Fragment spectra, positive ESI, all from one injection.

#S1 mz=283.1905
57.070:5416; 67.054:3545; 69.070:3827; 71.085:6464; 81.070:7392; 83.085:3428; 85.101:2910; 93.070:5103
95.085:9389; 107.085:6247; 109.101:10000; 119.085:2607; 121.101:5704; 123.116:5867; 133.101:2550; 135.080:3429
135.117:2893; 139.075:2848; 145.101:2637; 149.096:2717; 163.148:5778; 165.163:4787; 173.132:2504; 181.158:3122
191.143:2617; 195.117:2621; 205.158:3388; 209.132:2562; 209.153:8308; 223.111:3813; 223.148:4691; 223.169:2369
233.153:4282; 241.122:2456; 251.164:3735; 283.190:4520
Ion formula C16H27O4+; adduct and structure open. RT = 9.9 min.
Peak assignments: m/z 57.070 C4H9+ | m/z 67.054 C5H7+ | m/z 69.070 C5H9+ | m/z 71.085 C5H11+ | m/z 81.070 C6H9+ | m/z 83.085 C6H11+ | m/z 85.101 C6H13+ | m/z 93.070 C7H9+ | m/z 95.085 C7H11+ | m/z 107.085 C8H11+ | m/z 109.101 C8H13+ | m/z 119.085 C9H11+ | m/z 121.101 C9H13+ | m/z 123.116 C9H15+ | m/z 133.101 C10H13+ | m/z 135.080 C9H11O+ | m/z 135.117 C10H15+ | m/z 139.075 C8H11O2+ | m/z 145.101 C11H13+ | m/z 149.096 C10H13O+ | m/z 163.148 C12H19+ | m/z 165.163 C12H21+ | m/z 173.132 C13H17+ | m/z 181.158 C12H21O+ | m/z 191.143 C13H19O+ (C3H8O3 lost) | m/z 195.117 C15H15+ (CH12O4 lost) | m/z 205.158 C14H21O+ (C2H6O3 lost) | m/z 209.153 C13H21O2+ (C3H6O2 lost) | m/z 223.169 C14H23O2+ (C2H4O2 lost) | m/z 233.153 C15H21O2+ (CH6O2 lost) | m/z 251.164 C15H23O3+ (CH4O lost) | m/z 283.190 C16H27O4+ precursor

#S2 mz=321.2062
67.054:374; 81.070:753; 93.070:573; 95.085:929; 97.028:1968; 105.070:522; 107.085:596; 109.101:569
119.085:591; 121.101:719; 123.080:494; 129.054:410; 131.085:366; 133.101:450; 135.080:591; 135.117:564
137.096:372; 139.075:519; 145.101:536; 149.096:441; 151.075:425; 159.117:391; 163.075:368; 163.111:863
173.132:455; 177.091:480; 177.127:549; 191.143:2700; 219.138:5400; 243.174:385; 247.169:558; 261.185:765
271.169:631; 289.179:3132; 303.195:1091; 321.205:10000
Ion formula C19H29O4+; adduct and structure open. RT = 9.9 min.
Peak assignments: m/z 67.054 C5H7+ | m/z 81.070 C6H9+ | m/z 93.070 C7H9+ | m/z 95.085 C7H11+ | m/z 97.028 C5H5O2+ | m/z 105.070 C8H9+ | m/z 107.085 C8H11+ | m/z 109.101 C8H13+ | m/z 119.085 C9H11+ | m/z 121.101 C9H13+ | m/z 123.080 C8H11O+ | m/z 129.054 C6H9O3+ | m/z 131.085 C10H11+ | m/z 133.101 C10H13+ | m/z 135.080 C9H11O+ | m/z 135.117 C10H15+ | m/z 137.096 C9H13O+ | m/z 139.075 C8H11O2+ | m/z 145.101 C11H13+ | m/z 149.096 C10H13O+ | m/z 151.075 C9H11O2+ | m/z 159.117 C12H15+ | m/z 163.075 C10H11O2+ | m/z 163.111 C11H15O+ | m/z 173.132 C13H17+ | m/z 177.091 C11H13O2+ | m/z 177.127 C12H17O+ | m/z 191.143 C13H19O+ | m/z 219.138 C14H19O2+ | m/z 243.174 C17H23O+ (C2H6O3 lost) | m/z 247.169 C16H23O2+ (C3H6O2 lost) | m/z 261.185 C17H25O2+ (C2H4O2 lost) | m/z 271.169 C18H23O2+ (CH6O2 lost) | m/z 289.179 C18H25O3+ (CH4O lost) | m/z 303.195 C19H27O3+ (H2O lost) | m/z 321.205 C19H29O4+ precursor

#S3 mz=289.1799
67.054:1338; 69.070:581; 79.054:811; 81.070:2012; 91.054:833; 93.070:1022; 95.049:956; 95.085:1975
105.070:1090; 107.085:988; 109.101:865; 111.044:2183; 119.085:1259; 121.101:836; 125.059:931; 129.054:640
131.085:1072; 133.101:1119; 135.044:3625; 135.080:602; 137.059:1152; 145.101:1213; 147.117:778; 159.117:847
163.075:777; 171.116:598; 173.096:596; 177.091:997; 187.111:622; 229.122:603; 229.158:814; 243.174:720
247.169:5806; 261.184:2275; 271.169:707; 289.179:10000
Ion formula C18H25O3+; adduct and structure open. RT = 9.9 min.
Peak assignments: m/z 67.054 C5H7+ | m/z 69.070 C5H9+ | m/z 79.054 C6H7+ | m/z 81.070 C6H9+ | m/z 91.054 C7H7+ | m/z 93.070 C7H9+ | m/z 95.049 C6H7O+ | m/z 95.085 C7H11+ | m/z 105.070 C8H9+ | m/z 107.085 C8H11+ | m/z 109.101 C8H13+ | m/z 111.044 C6H7O2+ | m/z 119.085 C9H11+ | m/z 121.101 C9H13+ | m/z 125.059 C7H9O2+ | m/z 129.054 C6H9O3+ | m/z 131.085 C10H11+ | m/z 133.101 C10H13+ | m/z 135.044 C8H7O2+ | m/z 135.080 C9H11O+ | m/z 137.059 C8H9O2+ | m/z 145.101 C11H13+ | m/z 147.117 C11H15+ | m/z 159.117 C12H15+ | m/z 163.075 C10H11O2+ | m/z 171.116 C13H15+ | m/z 173.096 C12H13O+ | m/z 177.091 C11H13O2+ | m/z 187.111 C13H15O+ | m/z 229.122 C15H17O2+ (C3H8O lost) | m/z 229.158 C16H21O+ (C2H4O2 lost) | m/z 243.174 C17H23O+ (CH2O2 lost) | m/z 247.169 C16H23O2+ (C2H2O lost) | m/z 261.184 C17H25O2+ (CO lost) | m/z 271.169 C18H23O2+ (H2O lost) | m/z 289.179 C18H25O3+ precursor

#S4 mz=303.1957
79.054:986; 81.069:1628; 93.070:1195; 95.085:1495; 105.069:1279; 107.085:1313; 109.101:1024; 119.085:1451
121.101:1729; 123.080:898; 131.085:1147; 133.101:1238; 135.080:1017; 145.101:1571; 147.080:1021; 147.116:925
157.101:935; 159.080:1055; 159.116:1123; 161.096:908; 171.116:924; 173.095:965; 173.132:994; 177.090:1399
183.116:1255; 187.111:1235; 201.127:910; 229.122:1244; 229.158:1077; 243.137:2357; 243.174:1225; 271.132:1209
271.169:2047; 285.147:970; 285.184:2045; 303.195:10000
Ion formula C19H27O3+; adduct and structure open. RT = 9.9 min.
Peak assignments: m/z 79.054 C6H7+ | m/z 81.069 C6H9+ | m/z 93.070 C7H9+ | m/z 95.085 C7H11+ | m/z 105.069 C8H9+ | m/z 107.085 C8H11+ | m/z 109.101 C8H13+ | m/z 119.085 C9H11+ | m/z 121.101 C9H13+ | m/z 123.080 C8H11O+ | m/z 131.085 C10H11+ | m/z 133.101 C10H13+ | m/z 135.080 C9H11O+ | m/z 145.101 C11H13+ | m/z 147.080 C10H11O+ | m/z 147.116 C11H15+ | m/z 157.101 C12H13+ | m/z 159.080 C11H11O+ | m/z 159.116 C12H15+ | m/z 161.096 C11H13O+ | m/z 171.116 C13H15+ | m/z 173.095 C12H13O+ | m/z 173.132 C13H17+ | m/z 177.090 C11H13O2+ | m/z 183.116 C14H15+ | m/z 187.111 C13H15O+ | m/z 201.127 C14H17O+ | m/z 229.122 C15H17O2+ (C4H10O lost) | m/z 229.158 C16H21O+ (C3H6O2 lost) | m/z 243.137 C16H19O2+ (C3H8O lost) | m/z 243.174 C17H23O+ (C2H4O2 lost) | m/z 271.169 C18H23O2+ (CH4O lost) | m/z 285.184 C19H25O2+ (H2O lost) | m/z 303.195 C19H27O3+ precursor

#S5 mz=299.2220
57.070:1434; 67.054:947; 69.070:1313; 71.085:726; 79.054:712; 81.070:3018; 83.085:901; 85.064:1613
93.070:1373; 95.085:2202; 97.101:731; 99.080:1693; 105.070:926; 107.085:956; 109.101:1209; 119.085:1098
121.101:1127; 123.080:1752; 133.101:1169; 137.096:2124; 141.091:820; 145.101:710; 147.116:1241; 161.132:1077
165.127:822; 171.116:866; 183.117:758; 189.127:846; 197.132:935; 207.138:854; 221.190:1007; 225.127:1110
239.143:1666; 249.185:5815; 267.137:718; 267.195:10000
Ion formula C17H31O4+; adduct and structure open. RT = 9.9 min.
Peak assignments: m/z 57.070 C4H9+ | m/z 67.054 C5H7+ | m/z 69.070 C5H9+ | m/z 71.085 C5H11+ | m/z 79.054 C6H7+ | m/z 81.070 C6H9+ | m/z 83.085 C6H11+ | m/z 85.064 C5H9O+ | m/z 93.070 C7H9+ | m/z 95.085 C7H11+ | m/z 97.101 C7H13+ | m/z 99.080 C6H11O+ | m/z 105.070 C8H9+ | m/z 107.085 C8H11+ | m/z 109.101 C8H13+ | m/z 119.085 C9H11+ | m/z 121.101 C9H13+ | m/z 123.080 C8H11O+ | m/z 133.101 C10H13+ | m/z 137.096 C9H13O+ | m/z 141.091 C8H13O2+ | m/z 145.101 C11H13+ | m/z 147.116 C11H15+ | m/z 161.132 C12H17+ | m/z 165.127 C11H17O+ | m/z 183.117 C14H15+ | m/z 197.132 C15H17+ | m/z 221.190 C15H25O+ (C2H6O3 lost) | m/z 249.185 C16H25O2+ (CH6O2 lost) | m/z 267.195 C16H27O3+ (CH4O lost)

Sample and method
Mass spectrometer: Orbitrap Fusion Lumos
Run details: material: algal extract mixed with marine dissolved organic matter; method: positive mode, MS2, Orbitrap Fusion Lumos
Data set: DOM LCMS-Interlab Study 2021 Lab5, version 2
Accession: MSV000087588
